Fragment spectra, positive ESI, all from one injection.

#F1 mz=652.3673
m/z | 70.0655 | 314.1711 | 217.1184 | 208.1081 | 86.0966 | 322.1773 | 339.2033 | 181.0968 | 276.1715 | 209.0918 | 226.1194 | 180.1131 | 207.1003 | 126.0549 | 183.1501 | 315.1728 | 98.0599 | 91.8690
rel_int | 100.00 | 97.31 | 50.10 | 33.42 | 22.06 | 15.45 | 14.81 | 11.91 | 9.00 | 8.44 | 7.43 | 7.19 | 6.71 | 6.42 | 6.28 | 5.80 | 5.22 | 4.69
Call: Ion C30H50N7O9+, likely [M+H]+ of C30H49N7O9; structure open. It comes off at 139 s.
Peak assignments: 339.2033 C16H27N4O4+; 314.1711 C14H24N3O5+; 276.1715 C15H22N3O2+; 226.1194 C10H16N3O3+; 217.1184 C9H17N2O4+; 209.0918 C10H13N2O3+; 208.1081 C10H14N3O2+; 183.1501 C10H19N2O+; 181.0968 C9H13N2O2+; 180.1131 C9H14N3O+; 126.0549 C6H8NO2+; 98.0599 C5H8NO+; 86.0966 C5H12N+; 70.0655 C4H8N+

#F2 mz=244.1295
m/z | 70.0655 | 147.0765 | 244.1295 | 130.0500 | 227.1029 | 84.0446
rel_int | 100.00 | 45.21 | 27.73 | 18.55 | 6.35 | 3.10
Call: Composition C10H18N3O4+; not identified further. It comes off at 150 s.
Peak assignments: 244.1295 C10H18N3O4+ (precursor); 227.1029 C10H15N2O4+ (NH3 lost); 147.0765 C5H11N2O3+ (C5H7NO lost); 130.0500 C5H8NO3+; 70.0655 C4H8N+

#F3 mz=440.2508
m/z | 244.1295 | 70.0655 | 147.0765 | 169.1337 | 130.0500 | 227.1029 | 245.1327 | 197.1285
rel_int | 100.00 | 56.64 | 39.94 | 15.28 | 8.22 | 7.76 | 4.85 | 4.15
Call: Ion C20H34N5O6+, likely [M+H]+ of C20H33N5O6; structure open. It comes off at 150 s.
Chance of each structure for C20H33N5O6 [M+H]+: CC(C)C(NC(=O)C1CCCN1)C(=O)N1CCCC1C(=O)NC(CCC(N)=O)C(=O)O (in silico) (22%); none of these (78%)
Peak assignments: 244.1295 C10H18N3O4+; 227.1029 C10H15N2O4+; 197.1285 C10H17N2O2+; 169.1337 C9H17N2O+; 147.0765 C5H11N2O3+; 130.0500 C5H8NO3+; 70.0655 C4H8N+

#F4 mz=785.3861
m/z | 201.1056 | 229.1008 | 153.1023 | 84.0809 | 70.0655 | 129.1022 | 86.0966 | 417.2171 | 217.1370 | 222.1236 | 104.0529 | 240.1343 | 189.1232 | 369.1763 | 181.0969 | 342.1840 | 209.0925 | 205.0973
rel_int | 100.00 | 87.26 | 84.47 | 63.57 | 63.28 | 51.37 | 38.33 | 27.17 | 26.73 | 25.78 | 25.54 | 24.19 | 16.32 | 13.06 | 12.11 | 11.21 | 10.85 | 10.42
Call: Ion C34H57N8O11S+, likely [M+H]+ of C34H56N8O11S; structure open. It comes off at 159 s.
Peak assignments: 240.1343 C11H18N3O3+; 222.1236 C11H16N3O2+; 217.1370 C10H21N2OS+; 189.1232 C8H17N2O3+; 181.0969 C9H13N2O2+; 153.1023 C8H13N2O+; 129.1022 C6H13N2O+; 104.0529 C4H10NS+; 86.0966 C5H12N+; 84.0809 C5H10N+; 70.0655 C4H8N+

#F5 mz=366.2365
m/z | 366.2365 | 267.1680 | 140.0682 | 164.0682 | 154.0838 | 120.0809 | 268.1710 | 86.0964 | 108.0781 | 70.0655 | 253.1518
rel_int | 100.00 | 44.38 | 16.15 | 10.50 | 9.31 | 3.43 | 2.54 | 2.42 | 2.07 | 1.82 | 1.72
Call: Ion C17H33N3NaO4+, likely [M+Na]+ of C17H33N3O4; structure open. It comes off at 160 s.
Peak assignments: 366.2365 C17H33N3NaO4+ (precursor); 267.1680 C12H24N2NaO3+ (C5H9NO lost); 164.0682 C7H11NNaO2+; 154.0838 C6H13NNaO2+; 140.0682 C5H11NNaO2+; 120.0809 C8H10N+; 108.0781 C5H11NNa+; 86.0964 C5H12N+; 70.0655 C4H8N+

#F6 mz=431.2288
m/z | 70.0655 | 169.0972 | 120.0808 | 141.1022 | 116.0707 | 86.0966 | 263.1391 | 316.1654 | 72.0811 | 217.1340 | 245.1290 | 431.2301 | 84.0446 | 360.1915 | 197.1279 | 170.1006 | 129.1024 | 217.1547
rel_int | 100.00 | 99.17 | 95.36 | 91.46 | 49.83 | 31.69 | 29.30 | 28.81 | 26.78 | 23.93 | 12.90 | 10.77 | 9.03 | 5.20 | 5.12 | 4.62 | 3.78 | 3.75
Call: Ion C22H31N4O5+, likely [M+H]+ of C22H30N4O5; structure open. It comes off at 163 s.
Chance of each structure for C22H30N4O5 [M+H]+: CC(N)C(=O)N1CCCC1C(=O)NC(Cc1ccccc1)C(=O)N1CCCC1C(=O)O (in silico) (22%); none of these (78%)
Peak assignments: 431.2301 C22H31N4O5+ (precursor); 360.1915 C19H26N3O4+ (C3H5NO lost); 316.1654 C17H22N3O3+; 263.1391 C14H19N2O3+; 245.1290 C14H17N2O2+; 217.1340 C13H17N2O+; 197.1279 C10H17N2O2+; 169.0972 C8H13N2O2+; 141.1022 C7H13N2O+; 120.0808 C8H10N+; 116.0707 C5H10NO2+; 86.0966 C5H12N+; 84.0446 C4H6NO+; 72.0811 C4H10N+; 70.0655 C4H8N+

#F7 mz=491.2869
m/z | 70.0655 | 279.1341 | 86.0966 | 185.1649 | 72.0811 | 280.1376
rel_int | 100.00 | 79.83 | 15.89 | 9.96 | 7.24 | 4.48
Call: Ion C25H39N4O6+, likely [M+H]+ of C25H38N4O6; structure open. It comes off at 163 s.
Chance of each structure for C25H38N4O6 [M+H]+: CCC(C)C(N)C(=O)NC(C(=O)N1CCCC1C(=O)NC(Cc1ccc(O)cc1)C(=O)O)C(C)C (in silico) (8%); CCC(C)C(NC(=O)C(N)C(C)C)C(=O)N1CCCC1C(=O)NC(Cc1ccc(O)cc1)C(=O)O (in silico) (3%); none of these (89%)
Peak assignments: 279.1341 C14H19N2O4+; 185.1649 C10H21N2O+; 86.0966 C5H12N+; 72.0811 C4H10N+; 70.0655 C4H8N+

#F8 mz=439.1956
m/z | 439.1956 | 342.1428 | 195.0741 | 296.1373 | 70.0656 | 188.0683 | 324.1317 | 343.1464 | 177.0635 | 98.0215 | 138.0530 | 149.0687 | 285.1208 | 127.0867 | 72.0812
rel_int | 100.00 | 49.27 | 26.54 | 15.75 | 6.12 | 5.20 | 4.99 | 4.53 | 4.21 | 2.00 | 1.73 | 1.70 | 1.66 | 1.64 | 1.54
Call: Ion C21H28N4NaO5+, likely [M+Na]+ of C21H28N4O5; structure open. It comes off at 163 s.
Chance of each structure for C21H28N4O5 [M+Na]+: NCC(=O)N1CCCC1C(=O)NC(Cc1ccccc1)C(=O)N1CCCC1C(=O)O (in silico) (16%); none of these (84%)
Peak assignments: 439.1956 C21H28N4NaO5+ (precursor); 342.1428 C16H21N3NaO4+ (C5H7NO lost); 324.1317 C16H19N3NaO3+; 296.1373 C15H19N3NaO2+; 195.0741 C7H12N2NaO3+; 188.0683 C9H11NNaO2+; 177.0635 C7H10N2NaO2+; 98.0215 C2H5NNaO2+; 70.0656 C4H8N+

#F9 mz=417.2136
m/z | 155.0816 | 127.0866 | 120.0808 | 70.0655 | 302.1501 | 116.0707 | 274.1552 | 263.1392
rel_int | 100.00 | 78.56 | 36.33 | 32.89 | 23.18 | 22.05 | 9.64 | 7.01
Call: Ion C21H29N4O5+, likely [M+H]+ of C21H28N4O5; structure open. It comes off at 164 s.
Chance of each structure for C21H28N4O5 [M+H]+: NCC(=O)N1CCCC1C(=O)NC(Cc1ccccc1)C(=O)N1CCCC1C(=O)O (in silico) (21%); none of these (79%)
Peak assignments: 302.1501 C16H20N3O3+; 274.1552 C15H20N3O2+; 263.1392 C14H19N2O3+; 155.0816 C7H11N2O2+; 127.0866 C6H11N2O+; 120.0808 C8H10N+; 116.0707 C5H10NO2+; 70.0655 C4H8N+

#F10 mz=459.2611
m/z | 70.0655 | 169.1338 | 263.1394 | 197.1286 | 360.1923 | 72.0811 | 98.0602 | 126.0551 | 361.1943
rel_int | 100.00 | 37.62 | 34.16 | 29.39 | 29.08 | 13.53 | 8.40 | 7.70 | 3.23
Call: Ion C24H35N4O5+, likely [M+H]+ of C24H34N4O5; structure open. It comes off at 174 s.
Chance of each structure for C24H34N4O5 [M+H]+: CC(C)C(N)C(=O)N1CCCC1C(=O)N1CCCC1C(=O)NC(Cc1ccccc1)C(=O)O (in silico) (22%); none of these (78%)
Peak assignments: 360.1923 C19H26N3O4+ (C5H9NO lost); 263.1394 C14H19N2O3+; 197.1286 C10H17N2O2+; 169.1338 C9H17N2O+; 126.0551 C6H8NO2+; 98.0602 C5H8NO+; 72.0811 C4H10N+; 70.0655 C4H8N+

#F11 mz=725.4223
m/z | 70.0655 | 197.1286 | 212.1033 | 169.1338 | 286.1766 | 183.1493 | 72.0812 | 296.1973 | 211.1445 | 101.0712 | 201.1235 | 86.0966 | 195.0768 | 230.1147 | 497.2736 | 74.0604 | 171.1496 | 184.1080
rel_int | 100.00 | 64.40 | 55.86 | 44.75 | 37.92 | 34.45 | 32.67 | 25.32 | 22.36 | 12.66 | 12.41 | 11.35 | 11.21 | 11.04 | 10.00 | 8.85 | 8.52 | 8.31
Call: Ion C33H57N8O10+, likely [M+H]+ of C33H56N8O10; structure open. It comes off at 175 s.
Peak assignments: 296.1973 C15H26N3O3+; 286.1766 C13H24N3O4+; 212.1033 C9H14N3O3+; 211.1445 C11H19N2O2+; 201.1235 C9H17N2O3+; 197.1286 C10H17N2O2+; 195.0768 C9H11N2O3+; 184.1080 C8H14N3O2+; 183.1493 C10H19N2O+; 171.1496 C9H19N2O+; 169.1338 C9H17N2O+; 101.0712 C4H9N2O+; 86.0966 C5H12N+; 74.0604 C3H8NO+; 72.0812 C4H10N+; 70.0655 C4H8N+

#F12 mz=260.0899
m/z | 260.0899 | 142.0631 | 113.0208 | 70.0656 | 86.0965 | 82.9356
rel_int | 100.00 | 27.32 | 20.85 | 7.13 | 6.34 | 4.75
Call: Best structure, with high confidence: N-lactoyl-phenylalanine, CC(O)C(=O)NC(Cc1ccccc1)C(=O)O (C12H15NO4, [M+Na]+). Likely class: Carboxylic acids and derivatives. It comes off at 175 s.
Chance of each structure for C12H15NO4 [M+Na]+: N-lactoyl-phenylalanine, CC(O)C(=O)NC(Cc1ccccc1)C(=O)O (90%); none of these (10%)
Peak assignments: 260.0899 C12H15NNaO4+ (precursor); 142.0631 C8H9NNa+; 113.0208 C3H6NaO3+; 86.0965 C5H12N+; 70.0656 C4H8N+

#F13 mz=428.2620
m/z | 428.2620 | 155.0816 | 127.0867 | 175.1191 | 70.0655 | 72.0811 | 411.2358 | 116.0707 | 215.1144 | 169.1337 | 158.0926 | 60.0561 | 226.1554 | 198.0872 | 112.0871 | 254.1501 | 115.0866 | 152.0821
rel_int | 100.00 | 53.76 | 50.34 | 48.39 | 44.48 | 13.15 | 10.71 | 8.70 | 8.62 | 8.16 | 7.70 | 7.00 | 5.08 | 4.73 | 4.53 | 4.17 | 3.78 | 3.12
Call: Ion C18H34N7O5+, likely [M+H]+ of C18H33N7O5; structure open. Likely class: Polypeptides. It comes off at 180 s.
Peak assignments: 428.2620 C18H34N7O5+ (precursor); 411.2358 C18H31N6O5+ (NH3 lost); 254.1501 C12H20N3O3+; 226.1554 C11H20N3O2+; 215.1144 C8H15N4O3+; 198.0872 C8H12N3O3+; 175.1191 C6H15N4O2+; 169.1337 C9H17N2O+; 158.0926 C6H12N3O2+; 155.0816 C7H11N2O2+; 152.0821 C7H10N3O+; 127.0867 C6H11N2O+; 116.0707 C5H10NO2+; 115.0866 C5H11N2O+; 112.0871 C5H10N3+; 72.0811 C4H10N+; 70.0655 C4H8N+

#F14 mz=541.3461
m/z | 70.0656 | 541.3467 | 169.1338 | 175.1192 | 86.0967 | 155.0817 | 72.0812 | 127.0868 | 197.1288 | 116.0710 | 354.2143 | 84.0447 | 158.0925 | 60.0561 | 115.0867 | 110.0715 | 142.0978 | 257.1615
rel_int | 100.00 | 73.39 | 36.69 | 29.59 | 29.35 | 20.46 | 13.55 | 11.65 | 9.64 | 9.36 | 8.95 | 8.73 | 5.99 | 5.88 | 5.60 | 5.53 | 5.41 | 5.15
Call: Ion C24H45N8O6+, likely [M+H]+ of C24H44N8O6; structure open. It comes off at 181 s.
Peak assignments: 541.3467 C24H45N8O6+ (precursor); 354.2143 C16H28N5O4+; 257.1615 C11H21N4O3+; 197.1288 C10H17N2O2+; 175.1192 C6H15N4O2+; 169.1338 C9H17N2O+; 158.0925 C6H12N3O2+; 155.0817 C7H11N2O2+; 142.0978 C6H12N3O+; 127.0868 C6H11N2O+; 116.0710 C5H10NO2+; 115.0867 C5H11N2O+; 110.0715 C5H8N3+; 86.0967 C5H12N+; 84.0447 C4H6NO+; 72.0812 C4H10N+; 70.0656 C4H8N+

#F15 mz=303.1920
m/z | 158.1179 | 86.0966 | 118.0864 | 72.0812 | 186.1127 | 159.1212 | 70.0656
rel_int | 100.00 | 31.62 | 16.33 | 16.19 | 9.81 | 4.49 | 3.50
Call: Ion C14H27N2O5+, likely [M+H]+ of C14H26N2O5; structure open. It comes off at 182 s.
Peak assignments: 186.1127 C9H16NO3+; 158.1179 C8H16NO2+; 118.0864 C5H12NO2+; 86.0966 C5H12N+; 72.0812 C4H10N+

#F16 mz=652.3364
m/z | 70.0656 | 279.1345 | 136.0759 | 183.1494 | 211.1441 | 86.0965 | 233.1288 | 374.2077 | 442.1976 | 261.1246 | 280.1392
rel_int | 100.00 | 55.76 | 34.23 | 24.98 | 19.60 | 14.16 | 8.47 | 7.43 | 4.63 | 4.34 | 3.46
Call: Ion C34H46N5O8+, likely [M+H]+ of C34H45N5O8; structure open. It comes off at 184 s.
Chance of each structure for C34H45N5O8 [M+H]+: CC(C)CC(N)C(=O)N1CCCC1C(=O)NC(Cc1ccc(O)cc1)C(=O)N1CCCC1C(=O)NC(Cc1ccc(O)cc1)C(=O)O (45%); CCC(C)C(N)C(=O)N1CCCC1C(=O)NC(Cc1ccc(O)cc1)C(=O)N1CCCC1C(=O)NC(Cc1ccc(O)cc1)C(=O)O (in silico) (5%); none of these (50%)
Peak assignments: 442.1976 C23H28N3O6+; 374.2077 C20H28N3O4+; 279.1345 C14H19N2O4+; 261.1246 C14H17N2O3+; 233.1288 C13H17N2O2+; 211.1441 C11H19N2O2+; 183.1494 C10H19N2O+; 136.0759 C8H10NO+; 86.0965 C5H12N+; 70.0656 C4H8N+

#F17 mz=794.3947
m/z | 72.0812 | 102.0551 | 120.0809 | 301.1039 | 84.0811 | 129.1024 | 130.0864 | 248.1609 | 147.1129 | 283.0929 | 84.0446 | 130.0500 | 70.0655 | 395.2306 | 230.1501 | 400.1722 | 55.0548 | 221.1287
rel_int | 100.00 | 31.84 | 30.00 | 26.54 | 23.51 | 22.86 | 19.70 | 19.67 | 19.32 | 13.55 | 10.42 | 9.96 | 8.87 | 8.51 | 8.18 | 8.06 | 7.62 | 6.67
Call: Composition C36H56N7O13+; not identified further. It comes off at 184 s.
Peak assignments: 283.0929 C12H15N2O6+; 248.1609 C10H22N3O4+; 230.1501 C10H20N3O3+; 221.1287 C12H17N2O2+; 147.1129 C6H15N2O2+; 130.0864 C6H12NO2+; 130.0500 C5H8NO3+; 129.1024 C6H13N2O+; 120.0809 C8H10N+; 102.0551 C4H8NO2+; 84.0811 C5H10N+; 84.0446 C4H6NO+; 72.0812 C4H10N+; 70.0655 C4H8N+; 55.0548 C4H7+

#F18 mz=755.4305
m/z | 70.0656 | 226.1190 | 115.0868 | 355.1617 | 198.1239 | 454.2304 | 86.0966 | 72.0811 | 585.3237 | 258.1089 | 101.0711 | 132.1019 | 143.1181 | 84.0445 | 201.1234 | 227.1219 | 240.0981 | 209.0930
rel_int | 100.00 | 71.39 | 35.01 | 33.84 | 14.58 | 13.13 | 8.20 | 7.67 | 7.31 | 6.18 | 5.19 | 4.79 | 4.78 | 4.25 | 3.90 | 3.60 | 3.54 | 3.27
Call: Ion C34H59N8O11+, likely [M+H]+ of C34H58N8O11; structure open. It comes off at 190 s.
Peak assignments: 585.3237 C26H45N6O9+; 454.2304 C20H32N5O7+; 355.1617 C15H23N4O6+; 258.1089 C10H16N3O5+; 226.1190 C10H16N3O3+; 198.1239 C9H16N3O2+; 143.1181 C7H15N2O+; 132.1019 C6H14NO2+; 115.0868 C5H11N2O+; 101.0711 C4H9N2O+; 86.0966 C5H12N+; 84.0445 C4H6NO+; 72.0811 C4H10N+; 70.0656 C4H8N+

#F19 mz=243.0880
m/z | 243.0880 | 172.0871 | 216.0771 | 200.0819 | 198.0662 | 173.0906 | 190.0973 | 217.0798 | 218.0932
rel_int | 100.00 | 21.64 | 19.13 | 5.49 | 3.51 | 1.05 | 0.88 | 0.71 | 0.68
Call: [M+H]+ of lumichrome (C12H10N4O2); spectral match. c1(C)cc2nc3c(=O)[nH]c(=O)[nH]c3nc2cc1C. It comes off at 194 s.
Peak assignments: 243.0880 C12H11N4O2+ (precursor); 216.0771 C11H10N3O2+ (HCN lost); 200.0819 C11H10N3O+ (HNCO lost); 198.0662 C11H8N3O+ (CH3NO lost); 172.0871 C10H10N3+ (C2HNO2 lost)

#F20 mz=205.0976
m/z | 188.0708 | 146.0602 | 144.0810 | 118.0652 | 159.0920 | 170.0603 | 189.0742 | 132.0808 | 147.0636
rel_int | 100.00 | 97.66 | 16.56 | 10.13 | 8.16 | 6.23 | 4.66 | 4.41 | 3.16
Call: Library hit: Tryptophan; C11H12N2O2; [M+H]+; NC(Cc1c[nH]c2ccccc12)C(=O)O. Ambiguous: O=C(O)CNCc1c[nH]c2ccccc12 fits too. It comes off at 197 s.
Peak assignments: 188.0708 C11H10NO2+ (NH3 lost); 170.0603 C11H8NO+ (H2O + NH3 lost); 159.0920 C10H11N2+ (CH2O2 lost); 146.0602 C9H8NO+ (C2H5NO lost); 144.0810 C10H10N+ (CH3NO2 lost); 132.0808 C9H10N+ (C2H3NO2 lost); 118.0652 C8H8N+ (C3H5NO2 lost)

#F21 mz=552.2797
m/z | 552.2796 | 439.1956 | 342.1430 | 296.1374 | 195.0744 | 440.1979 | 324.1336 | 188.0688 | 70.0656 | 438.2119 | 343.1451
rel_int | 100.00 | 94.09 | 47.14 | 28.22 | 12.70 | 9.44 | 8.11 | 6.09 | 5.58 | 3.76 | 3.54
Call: Ion C27H39N5NaO6+, likely [M+Na]+ of C27H39N5O6; structure open. It comes off at 202 s.
Chance of each structure for C27H39N5O6 [M+Na]+: CCC(C)C(NC(=O)C1CCCN1C(=O)C(Cc1ccccc1)NC(=O)CNC(=O)C1CCCN1)C(=O)O (in silico) (7%); CCC(C)C(NC(=O)C1CCCN1C(=O)C(Cc1ccccc1)NC(=O)C1CCCN1C(=O)CN)C(=O)O (4%); CC(C)CC(NC(=O)C1CCCN1C(=O)C(Cc1ccccc1)NC(=O)CNC(=O)C1CCCN1)C(=O)O (in silico) (3%); none of these (86%)
Peak assignments: 552.2796 C27H39N5NaO6+ (precursor); 439.1956 C21H28N4NaO5+; 342.1430 C16H21N3NaO4+; 296.1374 C15H19N3NaO2+; 195.0744 C7H12N2NaO3+; 188.0688 C9H11NNaO2+; 70.0656 C4H8N+

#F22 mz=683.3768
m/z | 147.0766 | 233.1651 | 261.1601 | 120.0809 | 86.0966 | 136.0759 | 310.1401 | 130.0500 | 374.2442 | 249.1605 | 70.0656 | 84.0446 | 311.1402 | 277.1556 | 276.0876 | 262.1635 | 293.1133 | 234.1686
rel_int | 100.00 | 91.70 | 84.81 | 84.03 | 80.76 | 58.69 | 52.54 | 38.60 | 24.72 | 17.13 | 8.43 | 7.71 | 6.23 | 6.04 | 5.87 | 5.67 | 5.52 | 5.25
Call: Ion C35H51N6O8+, likely [M+H]+ of C35H50N6O8; structure open. It comes off at 202 s.
Peak assignments: 374.2442 C21H32N3O3+; 311.1402 C18H19N2O3+; 310.1401 C14H20N3O5+; 293.1133 C14H17N2O5+; 277.1556 C15H21N2O3+; 261.1601 C15H21N2O2+; 249.1605 C14H21N2O2+; 233.1651 C14H21N2O+; 147.0766 C5H11N2O3+; 136.0759 C8H10NO+; 130.0500 C5H8NO3+; 120.0809 C8H10N+; 86.0966 C5H12N+; 84.0446 C4H6NO+; 70.0656 C4H8N+

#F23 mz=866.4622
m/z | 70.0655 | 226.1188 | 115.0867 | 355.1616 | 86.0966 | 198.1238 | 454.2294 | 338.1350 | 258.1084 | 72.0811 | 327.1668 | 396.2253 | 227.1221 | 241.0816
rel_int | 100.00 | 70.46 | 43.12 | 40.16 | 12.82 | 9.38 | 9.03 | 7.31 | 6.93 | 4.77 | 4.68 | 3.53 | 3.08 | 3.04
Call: Composition C39H64N9O13+; not identified further. It comes off at 208 s.
Peak assignments: 355.1616 C15H23N4O6+; 338.1350 C15H20N3O6+; 327.1668 C14H23N4O5+; 258.1084 C10H16N3O5+; 226.1188 C10H16N3O3+; 198.1238 C9H16N3O2+; 115.0867 C5H11N2O+; 86.0966 C5H12N+; 72.0811 C4H10N+; 70.0655 C4H8N+

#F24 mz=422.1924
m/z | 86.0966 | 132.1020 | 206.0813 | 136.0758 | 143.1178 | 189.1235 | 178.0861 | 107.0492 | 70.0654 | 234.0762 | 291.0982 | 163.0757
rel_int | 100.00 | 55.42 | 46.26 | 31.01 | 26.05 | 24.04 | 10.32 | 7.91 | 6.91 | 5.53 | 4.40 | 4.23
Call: Ion C20H28N3O7+, likely [M+H]+ of C20H27N3O7; structure open. Likely class: Polypeptides. It comes off at 213 s.
Peak assignments: 291.0982 C14H15N2O5+; 234.0762 C12H12NO4+; 206.0813 C11H12NO3+; 189.1235 C8H17N2O3+; 178.0861 C10H12NO2+; 163.0757 C10H11O2+; 143.1178 C7H15N2O+; 136.0758 C8H10NO+; 132.1020 C6H14NO2+; 107.0492 C7H7O+; 86.0966 C5H12N+; 70.0654 C4H8N+

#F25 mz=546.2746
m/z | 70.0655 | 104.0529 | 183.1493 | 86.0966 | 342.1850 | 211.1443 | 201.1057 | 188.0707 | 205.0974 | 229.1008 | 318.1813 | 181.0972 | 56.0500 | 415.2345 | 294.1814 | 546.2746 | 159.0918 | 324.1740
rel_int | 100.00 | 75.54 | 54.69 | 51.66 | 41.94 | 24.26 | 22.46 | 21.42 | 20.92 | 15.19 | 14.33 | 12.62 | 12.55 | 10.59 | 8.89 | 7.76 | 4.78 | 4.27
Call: Ion C27H40N5O5S+, likely [M+H]+ of C27H39N5O5S; structure open. It comes off at 213 s.
Chance of each structure for C27H39N5O5S [M+H]+: CSCCC(N)C(=O)N1CCCC1C(=O)NC(CC(C)C)C(=O)NC(Cc1c[nH]c2ccccc12)C(=O)O (in silico) (8%); CCC(C)C(NC(=O)C1CCCN1C(=O)C(N)CCSC)C(=O)NC(Cc1c[nH]c2ccccc12)C(=O)O (in silico) (6%); none of these (86%)
Peak assignments: 546.2746 C27H40N5O5S+ (precursor); 415.2345 C22H31N4O4+; 318.1813 C17H24N3O3+; 294.1814 C15H24N3O3+; 211.1443 C11H19N2O2+; 205.0974 C11H13N2O2+; 201.1057 C9H17N2OS+; 188.0707 C11H10NO2+; 183.1493 C10H19N2O+; 181.0972 C9H13N2O2+; 159.0918 C10H11N2+; 104.0529 C4H10NS+; 86.0966 C5H12N+; 70.0655 C4H8N+; 56.0500 C3H6N+

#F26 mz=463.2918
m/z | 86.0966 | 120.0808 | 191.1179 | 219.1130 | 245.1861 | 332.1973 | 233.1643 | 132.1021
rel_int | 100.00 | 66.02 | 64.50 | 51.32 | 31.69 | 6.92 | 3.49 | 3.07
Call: Ion C24H39N4O5+, likely [M+H]+ of C24H38N4O5; structure open. It comes off at 217 s.
Chance of each structure for C24H38N4O5 [M+H]+: CC(C)CC(NC(=O)C(CC(C)C)NC(=O)C(Cc1ccccc1)NC(=O)C(C)N)C(=O)O (in silico) (14%); CCC(C)C(NC(=O)C(CC(C)C)NC(=O)C(Cc1ccccc1)NC(=O)C(C)N)C(=O)O (in silico) (4%); none of these (82%)
Peak assignments: 332.1973 C18H26N3O3+; 245.1861 C12H25N2O3+; 219.1130 C12H15N2O2+; 191.1179 C11H15N2O+; 120.0808 C8H10N+; 86.0966 C5H12N+

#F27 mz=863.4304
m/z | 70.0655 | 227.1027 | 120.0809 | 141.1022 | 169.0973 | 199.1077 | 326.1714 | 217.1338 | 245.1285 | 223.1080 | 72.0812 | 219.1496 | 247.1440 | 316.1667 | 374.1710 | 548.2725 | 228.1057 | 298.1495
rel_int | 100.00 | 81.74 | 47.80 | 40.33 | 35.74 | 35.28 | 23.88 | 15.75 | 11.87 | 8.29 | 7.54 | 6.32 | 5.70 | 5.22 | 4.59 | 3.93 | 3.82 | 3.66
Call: Ion C43H59N8O11+, likely [M+H]+ of C43H58N8O11; structure open. Likely class: Polypeptides. It comes off at 217 s.
Peak assignments: 374.1710 C19H24N3O5+; 326.1714 C15H24N3O5+; 316.1667 C17H22N3O3+; 247.1440 C14H19N2O2+; 245.1285 C14H17N2O2+; 227.1027 C10H15N2O4+; 223.1080 C11H15N2O3+; 219.1496 C13H19N2O+; 217.1338 C13H17N2O+; 199.1077 C9H15N2O3+; 169.0973 C8H13N2O2+; 141.1022 C7H13N2O+; 120.0809 C8H10N+; 72.0812 C4H10N+; 70.0655 C4H8N+

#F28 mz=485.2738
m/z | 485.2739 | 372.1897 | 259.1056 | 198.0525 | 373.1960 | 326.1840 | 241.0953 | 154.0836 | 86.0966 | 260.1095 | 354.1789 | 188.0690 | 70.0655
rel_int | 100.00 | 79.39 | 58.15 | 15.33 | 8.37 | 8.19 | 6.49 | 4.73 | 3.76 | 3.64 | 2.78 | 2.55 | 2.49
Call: Ion C24H38N4NaO5+, likely [M+Na]+ of C24H38N4O5; structure open. It comes off at 217 s.
Chance of each structure for C24H38N4O5 [M+Na]+: CCC(C)C(NC(=O)C(Cc1ccccc1)NC(=O)C(C)N)C(=O)NC(CC(C)C)C(=O)O (in silico) (6%); CCC(C)C(NC(=O)C(NC(=O)C(Cc1ccccc1)NC(=O)C(C)N)C(C)CC)C(=O)O (in silico) (4%); none of these (90%)
Peak assignments: 485.2739 C24H38N4NaO5+ (precursor); 372.1897 C18H27N3NaO4+; 326.1840 C17H25N3NaO2+; 259.1056 C12H16N2NaO3+; 241.0953 C12H14N2NaO2+; 198.0525 C10H9NNaO2+; 154.0836 C6H13NNaO2+; 86.0966 C5H12N+

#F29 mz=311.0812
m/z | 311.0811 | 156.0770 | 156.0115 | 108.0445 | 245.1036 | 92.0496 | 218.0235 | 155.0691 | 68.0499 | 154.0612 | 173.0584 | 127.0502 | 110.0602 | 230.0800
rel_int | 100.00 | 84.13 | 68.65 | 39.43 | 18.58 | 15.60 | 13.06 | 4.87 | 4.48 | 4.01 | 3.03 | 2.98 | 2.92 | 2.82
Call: [M+H]+, C12H14N4O4S, COc1cc(NS(=O)(=O)c2ccc(N)cc2)nc(OC)n1, Sulfadimethoxine [level 2] Alternative with the same formula: Sulfadoxine (COc1ncnc(NS(=O)(=O)c2ccc(N)cc2)c1OC). It comes off at 219 s.
Peak assignments: 311.0811 C12H15N4O4S+ (precursor); 245.1036 C12H13N4O2+ (H2O2S lost); 218.0235 C6H8N3O4S+ (C6H7N lost); 156.0770 C6H10N3O2+; 156.0115 C6H6NO2S+; 154.0612 C6H8N3O2+; 127.0502 C5H7N2O2+; 110.0602 C6H8NO+; 108.0445 C6H6NO+; 92.0496 C6H6N+

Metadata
Organism: Pseudomonas psychrophila
Acquired on: Q Exactive
Preparation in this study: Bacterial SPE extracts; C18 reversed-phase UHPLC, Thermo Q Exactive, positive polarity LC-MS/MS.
Method: C18 RP, positive, Q Exactive
Study: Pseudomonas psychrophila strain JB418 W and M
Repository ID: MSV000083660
